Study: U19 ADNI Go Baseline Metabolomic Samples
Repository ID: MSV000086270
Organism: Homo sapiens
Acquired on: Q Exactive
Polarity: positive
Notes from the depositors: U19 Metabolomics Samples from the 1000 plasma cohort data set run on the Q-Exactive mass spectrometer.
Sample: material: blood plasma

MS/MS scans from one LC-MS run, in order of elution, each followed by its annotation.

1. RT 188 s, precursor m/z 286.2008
60.0814:11[C3H10N+] 85.0288:100[C4H5O2+] 86.0321:5 97.1015:5[C7H13+] 227.1273:11[C12H19O4+ (C3H9N lost)] 286.2006:47[precursor]
Annotation: Ion formula C15H28NO4+; adduct and structure open. Class: Fatty Acyls. (p = 1.00)

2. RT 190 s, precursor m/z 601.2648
192.8799:8 224.1071:13[C15H14NO+] 227.1175:11[C14H15N2O+] 255.1121:100[C15H15N2O2+] 256.1155:15 267.1113:10 272.7895:9 283.1071:14[C16H15N2O3+] 285.1231:38[C16H17N2O3+] 295.7456:9 299.1380:25 300.1456:12 301.1177:83[C16H17N2O4+] 301.1537:50[C17H21N2O3+] 302.1207:15 358.0616:8 382.0324:8 411.1534:9
Annotation: Likely formula C33H36N4O7 ([M+H]+, ion C33H37N4O7+). Class: Tetrapyrroles and derivatives. (p = 0.95)

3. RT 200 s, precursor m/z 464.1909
137.0596:7[C8H9O2+] 203.0699:75[C12H11O3+] 204.0729:10 286.3239:5 288.1588:100[C17H22NO3+] 289.1624:14
Annotation: Likely formula C23H29NO9 ([M+H]+, ion C23H30NO9+). (p = 0.96).
Candidates for C23H29NO9 [M+H]+, with the chance of each: COc1cc(C=CC=CC(=O)N2CCCCC2)ccc1OC1OC(C(=O)O)C(O)C(O)C1O (in silico) (0.20); not listed (0.80)

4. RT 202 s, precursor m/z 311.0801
92.0498:21[C6H6N+] 108.0445:34[C6H6NO+] 154.0608:4[C6H8N3O2+] 155.0687:5 156.0110:65[C6H6NO2S+] 156.0764:77[C6H10N3O2+] 157.0146:5 157.0796:5 173.0579:3 218.0225:11[C6H8N3O4S+ (C6H7N lost)] 230.0792:4 245.1027:18[C12H13N4O2+ (H2O2S lost)] 311.0800:100[precursor]
Annotation: [M+H]+ of Sulfadimethoxine (C12H14N4O4S); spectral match. COc1cc(NS(=O)(=O)c2ccc(N)cc2)nc(OC)n1 Alternative with the same formula: Sulfadoxine (COc1ncnc(NS(=O)(=O)c2ccc(N)cc2)c1OC). Belongs to Benzenoids / Benzene and substituted derivatives.

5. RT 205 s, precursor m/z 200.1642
67.0548:41[C5H7+] 69.0705:20[C5H9+] 71.0497:25[C4H7O+] 81.0703:100[C6H9+] 85.0652:57[C5H9O+] 95.0858:87[C7H11+] 105.0701:15[C8H9+ (C3H13NO2 lost)] 119.0857:15[C9H11+ (C2H11NO2 lost)] 121.1012:11[C9H13+ (C2H9NO2 lost)] 123.1166:13[C9H15+ (C2H7NO2 lost)] 128.1432:43 128.9506:33 131.9740:26 146.9613:13 147.1165:53[C11H15+ (2 H2O + NH3 lost)] 158.9608:12 165.1271:36[C11H17O+ (H2O + NH3 lost)] 183.1377:16[C11H19O2+ (NH3 lost)]
Annotation: Ion formula C11H22NO2+; adduct and structure open. (p = 0.96)

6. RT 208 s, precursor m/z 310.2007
60.0814:5[C3H10N+] 79.0547:4[C6H7+] 85.0288:100[C4H5O2+] 86.0322:6 93.0702:6[C7H9+] 108.0445:12[C6H6NO+] 109.0449:17 121.1011:11[C9H13+] 149.0957:4[C10H13O+] 156.0110:26 156.0764:28 245.1026:5 251.1274:4[C14H19O4+ (C3H9N lost)] 262.1021:11 310.2005:26[precursor]
Annotation: Lipid: CAR 10:3 (C17H27NO4, [M+H]+).

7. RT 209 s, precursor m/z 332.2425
60.0815:10[C3H10N+] 80.9482:13 85.0288:100[C4H5O2+] 90.9769:4 97.0652:5[C6H9O+] 103.0392:4[C4H7O3+] 128.9534:18 135.1167:6[C10H15+] 145.0494:7[C6H9O4+] 149.0596:13[C9H9O2+] 153.1269:5[C10H17O+] 255.1582:4[C14H23O4+ (C3H11NO lost)] 332.2424:51[precursor]
Annotation: Lipid: CAR 10:0;O (C17H33NO5, [M+H]+). The places of the oxygens and of any double bond are not determined.

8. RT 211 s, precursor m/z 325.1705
58.0658:6[C3H8N+ dimethyliminium] 80.9482:6 109.0449:77[C7H6F+ fluorobenzyl] 110.0482:5 116.0495:9[C8H6N+] 166.0649:3[C12H8N+] 234.0709:10 247.0786:4 262.1020:30[C18H13FN+ (C2H9NO lost)] 263.1055:8 280.1129:4[C18H15FNO+ (C2H7N lost)] 325.1704:100[precursor]
Annotation: C20H21FN2O, seen as [M+H]+. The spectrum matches Citalopram, CN(C)CCCC1(c2ccc(F)cc2)OCc2cc(C#N)ccc21 (MSI level 2). Compound class: Benzene and substituted derivatives.

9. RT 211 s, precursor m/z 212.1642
67.0548:31[C5H7+] 69.0704:39[C5H9+] 81.0702:43[C6H9+] 82.9453:17 83.0859:58[C6H11+] 88.0760:60[C4H10NO+] 93.0702:50[C7H9+] 95.0858:33[C7H11+] 107.0857:31[C8H11+] 111.0805:20[C7H11O+] 121.1011:29[C9H13+ (C3H9NO2 lost)] 149.1322:79[C11H17+ (CH5NO2 lost)] 150.1356:23 166.1588:100[C11H20N+ (CH2O2 lost)] 167.1428:28[C11H19O+ (CH3NO lost)] 184.1693:21 195.1375:24 212.1643:83[precursor]
Annotation: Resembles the [M+H-H2O]+ spectrum of Dodecanedioic acid (O=C(O)CCCCCCCCCCC(=O)O, m/z 213.1485); the precursor differs by +HN -O. Ion formula C12H22NO2+. The formula is firmer than the structure.

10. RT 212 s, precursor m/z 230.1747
67.0548:6[C5H7+] 69.0704:9[C5H9+] 81.0703:9[C6H9+] 83.0859:12[C6H11+] 93.0702:6[C7H9+] 107.0856:9[C8H11+] 111.0806:5[C7H11O+] 121.1011:5[C9H13+] 149.1323:27[C11H17+ (CH7NO3 lost)] 166.1588:30[C11H20N+ (CH2O2 + H2O lost)] 167.1429:13[C11H19O+ (CH5NO2 lost)] 177.1269:7[C12H17O+ (2 H2O + NH3 lost)] 184.1696:8[C11H22NO+ (CH2O2 lost)] 194.1537:15[C12H20NO+ (2 H2O lost)] 195.1376:10[C12H19O2+ (H2O + NH3 lost)] 212.1641:100[C12H22NO2+ (H2O lost)] 213.1481:6[C12H21O3+ (NH3 lost)] 213.1675:23
Annotation: Likely formula C12H23NO3 ([M+H]+, ion C12H24NO3+). Class: Fatty Acyls. (p = 0.96).
Candidates for C12H23NO3 [M+H]+, with the chance of each: 12-amino-12-oxododecanoic acid, NC(=O)CCCCCCCCCCC(=O)O (in silico) (0.21); not listed (0.79)

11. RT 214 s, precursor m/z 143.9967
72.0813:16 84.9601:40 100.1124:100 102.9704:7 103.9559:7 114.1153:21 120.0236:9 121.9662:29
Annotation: No confident match or formula.

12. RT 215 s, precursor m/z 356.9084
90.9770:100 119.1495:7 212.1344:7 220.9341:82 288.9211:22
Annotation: No annotation.

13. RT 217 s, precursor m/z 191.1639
57.0706:18[C4H9+] 59.0498:100[C3H7O+] 100.0249:7 110.0091:9 128.0192:83 146.0298:6
Annotation: Likely formula C10H22O3 ([M+H]+, ion C10H23O3+). Class: Organooxygen compounds. (p = 0.92).
Candidates for C10H22O3 [M+H]+, with the chance of each: 1-(1-butoxypropan-2-yloxy)propan-2-ol, CCCCOCC(C)OCC(C)O (0.27); 2-(2-butoxypropoxy)propan-1-ol, CCCCOC(C)COC(C)CO (0.05); 3-(3-butoxypropoxy)propan-1-ol, CCCCOCCCOCCCO (in silico) (0.03); 1-(2-butoxypropoxy)propan-2-ol, CCCCOC(C)COCC(C)O (0.03); not listed (0.62)

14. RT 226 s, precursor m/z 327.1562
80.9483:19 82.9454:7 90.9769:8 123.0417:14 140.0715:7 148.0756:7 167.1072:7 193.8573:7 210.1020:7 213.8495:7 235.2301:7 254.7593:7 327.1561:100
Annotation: No annotation.

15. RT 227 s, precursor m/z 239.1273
59.0498:7[C3H7O+] 90.9770:8 100.1124:13 105.0337:100[C7H5O+] 163.0750:77[C10H11O2+ (C3H8O2 lost)] 164.0786:9 167.1541:5
Annotation: Likely formula C13H18O4 ([M+H]+, ion C13H19O4+). Class: Benzene and substituted derivatives. (p = 0.97).
Candidates for C13H18O4 [M+H]+, with the chance of each: 1-(1-hydroxypropan-2-yloxy)propan-2-yl benzoate, CC(CO)OCC(C)OC(=O)c1ccccc1 (0.05); 3-(3-hydroxypropoxy)propyl benzoate, O=C(OCCCOCCCO)c1ccccc1 (0.04); 1-(2-hydroxypropoxy)propan-2-yl benzoate, CC(O)COCC(C)OC(=O)c1ccccc1 (0.03); not listed (0.88)

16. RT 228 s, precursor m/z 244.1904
67.0548:5[C5H7+] 81.0704:13[C6H9+] 83.0860:11[C6H11+] 95.0859:9[C7H11+] 97.1015:8[C7H13+] 107.0857:8[C8H11+] 121.1012:8[C9H13+] 163.1479:19[C12H19+ (CH7NO3 lost)] 173.1322:6[C13H17+ (H9NO3 lost)] 180.1744:35[C12H22N+ (CH2O2 + H2O lost)] 181.1585:7[C12H21O+ (CH5NO2 lost)] 181.1778:5 198.1848:5[C12H24NO+ (CH2O2 lost)] 208.1692:15[C13H22NO+ (2 H2O lost)] 226.1797:100[C13H24NO2+ (H2O lost)] 227.1832:18
Annotation: Likely formula C13H25NO3 ([M+H]+, ion C13H26NO3+). Class: Fatty Acyls. (p = 0.98).
Candidates for C13H25NO3 [M+H]+, with the chance of each: 13-amino-13-oxotridecanoic acid, NC(=O)CCCCCCCCCCCC(=O)O (in silico) (0.21); not listed (0.79)

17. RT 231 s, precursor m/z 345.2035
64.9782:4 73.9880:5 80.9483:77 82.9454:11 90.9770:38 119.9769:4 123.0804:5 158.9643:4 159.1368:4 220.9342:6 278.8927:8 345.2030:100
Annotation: No confident match or formula.

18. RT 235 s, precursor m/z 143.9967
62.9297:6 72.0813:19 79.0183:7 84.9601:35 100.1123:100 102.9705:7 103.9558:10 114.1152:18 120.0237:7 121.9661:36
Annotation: No annotation.

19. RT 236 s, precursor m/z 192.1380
100.0759:7[C5H10NO+ (C7H8 lost)] 110.0090:4 119.0492:100[C8H7O+ (C4H11N lost)] 120.0525:11 128.0191:26 135.0438:8 146.0297:5 192.1380:75[precursor]
Annotation: Ion formula C12H18NO+; adduct and structure open. Class: Benzene and substituted derivatives. (p = 1.00)

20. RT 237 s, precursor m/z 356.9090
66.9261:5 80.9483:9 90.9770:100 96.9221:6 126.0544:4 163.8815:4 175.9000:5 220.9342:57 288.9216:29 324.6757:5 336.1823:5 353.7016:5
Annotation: No annotation.

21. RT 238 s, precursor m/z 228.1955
55.0550:21[C4H7+] 67.0548:29[C5H7+] 69.0705:23[C5H9+] 81.0703:46[C6H9+] 83.0860:44[C6H11+] 90.9770:14 93.0702:15[C7H9+] 95.0859:100[C7H11+] 97.1015:27[C7H13+] 109.1013:72[C8H13+] 111.0806:13[C7H11O+] 119.0855:20[C9H11+] 133.1012:25[C10H13+ (C3H13NO2 lost)] 147.1166:18[C11H15+ (C2H11NO2 lost)] 149.1323:12[C11H17+ (C2H9NO2 lost)] 175.1479:74[C13H19+ (2 H2O + NH3 lost)] 193.1584:25[C13H21O+ (H2O + NH3 lost)] 228.1955:12[precursor]
Annotation: Ion formula C13H26NO2+; adduct and structure open. (p = 1.00)

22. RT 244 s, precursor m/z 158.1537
57.0706:8[C4H9+] 90.9770:9 97.0079:2 102.0916:38[C5H12NO+ (C4H8 lost)] 103.0949:3 106.9921:3 113.9637:2 125.0025:4 128.9507:2 131.9740:2 158.1537:100[precursor]
Annotation: Ion formula C9H20NO+; adduct and structure open. (p = 1.00)

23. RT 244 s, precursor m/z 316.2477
60.0815:12[C3H10N+] 85.0288:100[C4H5O2+] 86.0321:5 257.1742:8[C14H25O4+ (C3H9N lost)] 316.2476:42[precursor]
Annotation: CAR 10:0, C17H33NO4, [M+H]+ (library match). The spectrum gives chain length, not branching or attachment site.

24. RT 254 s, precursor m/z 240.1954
55.0549:30[C4H7+] 67.0549:38[C5H7+] 69.0705:59[C5H9+] 80.9483:26 81.0703:95[C6H9+] 83.0860:46[C6H11+] 95.0858:100[C7H11+] 97.1014:30[C7H13+] 100.1122:68 107.0857:26[C8H11+] 109.1013:60[C8H13+] 111.1170:28[C8H15+] 121.1012:47[C9H13+] 159.9691:28 187.1479:31[C14H19+ (2 H2O + NH3 lost)] 198.2212:58 223.1689:40[C14H23O2+ (NH3 lost)] 240.1955:27[precursor]
Annotation: Ion formula C14H26NO2+; adduct and structure open. (p = 0.99)

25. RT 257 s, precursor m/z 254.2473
55.0549:9[C4H7+] 57.0706:8[C4H9+] 60.0451:12[C2H6NO+] 69.0705:29[C5H9+] 80.9483:14 83.0220:9 83.0859:31[C6H11+] 85.1017:7[C6H13+] 90.9771:17 97.1015:13[C7H13+] 111.1169:14[C8H15+] 121.1012:8[C9H13+] 128.9534:24 137.0959:11[C9H13O+] 159.1165:9 184.1318:8 212.2370:36[C14H30N+ (C2H2O lost)] 254.2472:100[precursor]
Annotation: Ion formula C16H32NO+; adduct and structure open. (p = 1.00).
Candidates, with the chance of each: N-[(Z)-tetradec-9-enyl]acetamide, CCCCC=CCCCCCCCCNC(C)=O as [M+H]+ (0.12); N-(3-hydroxytetradecan-2-yl)acetamide, CCCCCCCCCCCC(O)C(C)NC(C)=O as [M+H-H2O]+ (0.07); not listed (0.81)

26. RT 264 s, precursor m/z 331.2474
71.0861:16[C5H11+] 80.9483:36 81.0704:39[C6H9+] 85.1016:36[C6H13+] 93.0702:19[C7H9+] 95.0858:34[C7H11+] 113.0962:33[C7H13O+] 121.1012:52[C9H13+] 128.9533:60 139.1116:30[C9H15O+] 147.1166:23[C11H15+] 149.0596:24[C9H9O2+] 165.1272:17[C11H17O+] 203.1274:16[C10H19O4+] 277.2156:49[C18H29O2+ (3 H2O lost)] 278.2190:18 295.2263:100[C18H31O3+ (2 H2O lost)] 296.2298:26
Annotation: Likely formula C18H34O5 ([M+H]+, ion C18H35O5+). (p = 0.96)

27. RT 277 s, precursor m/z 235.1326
57.0706:100[C4H9+] 80.9484:6 90.9770:16 93.0703:5[C7H9+] 98.9192:7 125.9643:4 126.9719:5 151.0752:6[C9H11O2+ (C5H8O lost)] 161.0598:6[C10H9O2+ (C4H10O lost)] 172.9772:11 179.0700:59[C10H11O3+ (C4H8 lost)] 180.0733:7 217.1224:10[C14H17O2+ (H2O lost)] 235.1326:77[precursor]
Annotation: Likely formula C14H18O3 ([M+H]+, ion C14H19O3+). (p = 0.95).
Candidates for C14H18O3 [M+H]+, with the chance of each: 7-tert-butyl-5,8-dihydroxy-3,4-dihydro-2H-naphthalen-1-one, CC(C)(C)c1cc(O)c2c(c1O)C(=O)CCC2 (0.09); 1-(3-acetyl-5-tert-butyl-2-hydroxyphenyl)ethanone, CC(=O)c1cc(C(C)(C)C)cc(C(C)=O)c1O (0.04); CC(C)(C)c1cc(C(=O)O)c(O)c2c1CCC2 (0.04); not listed (0.83)

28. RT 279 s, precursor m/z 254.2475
55.0550:20[C4H7+] 57.0707:16[C4H9+] 60.0451:23[C2H6NO+] 69.0705:49[C5H9+] 72.0814:9[C4H10N+] 80.9484:11 81.0704:17[C6H9+] 83.0860:36[C6H11+] 95.0860:18[C7H11+] 97.1014:33[C7H13+] 109.1014:16[C8H13+] 111.1171:16[C8H15+] 119.0857:11[C9H11+] 121.1013:11[C9H13+] 128.9534:20 203.1791:10 212.2369:35[C14H30N+ (C2H2O lost)] 254.2474:100[precursor]
Annotation: Ion formula C16H32NO+; adduct and structure open. (p = 1.00).
Candidates, with the chance of each: N-[(Z)-tetradec-9-enyl]acetamide, CCCCC=CCCCCCCCCNC(C)=O as [M+H]+ (0.12); N-(3-hydroxytetradecan-2-yl)acetamide, CCCCCCCCCCCC(O)C(C)NC(C)=O as [M+H-H2O]+ (0.07); not listed (0.81)

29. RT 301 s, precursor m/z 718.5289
55.0549:7[C4H7+] 57.0706:16[C4H9+] 59.0498:100[C3H7O+] 87.0810:13[C5H11O+] 89.0601:43[C4H9O2+] 101.0963:13[C6H13O+] 103.0756:34[C5H11O2+] 117.0915:9[C6H13O2+] 145.1218:8[C8H17O2+] 147.1012:9[C7H15O3+] 159.1378:22[C9H19O2+] 193.9111:8 449.4812:8 459.2448:8 469.7614:8 530.9729:9 640.3051:8 685.7766:8
Annotation: Likely formula C35H72O13 ([M+NH4]+, ion C35H76NO13+). Class: Organooxygen compounds. (p = 0.90)
